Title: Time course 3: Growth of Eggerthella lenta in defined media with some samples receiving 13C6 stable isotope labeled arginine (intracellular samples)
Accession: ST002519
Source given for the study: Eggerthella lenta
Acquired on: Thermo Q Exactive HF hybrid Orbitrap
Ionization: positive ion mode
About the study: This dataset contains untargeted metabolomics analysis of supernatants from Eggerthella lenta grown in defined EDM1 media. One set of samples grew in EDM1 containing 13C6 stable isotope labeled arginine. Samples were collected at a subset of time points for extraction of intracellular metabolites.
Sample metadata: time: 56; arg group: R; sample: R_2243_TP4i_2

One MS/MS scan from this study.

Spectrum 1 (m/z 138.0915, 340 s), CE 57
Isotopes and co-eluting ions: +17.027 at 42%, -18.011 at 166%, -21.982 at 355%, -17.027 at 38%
138.0914 ... 78 precursor
121.0393 ... 32
114.9938 ... 19
110.0601 ... 76 C6H8NO+ (loss of C2H4)
109.0525 ... 100 C6H7NO+•
77.9841 ... 18
65.0388 ... 20 C5H5+ (loss of C3H7NO)
58.0267 ... 17
54.0529 ... 16
Likely formula C8H11NO ([M+H]+, ion C8H12NO+). (p = 0.95).
Structure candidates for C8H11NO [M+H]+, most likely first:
- p-phenetidine, CCOc1ccc(N)cc1 13%
- 4-(ethylamino)phenol, CCNc1ccc(O)cc1 7%
- not listed 80%
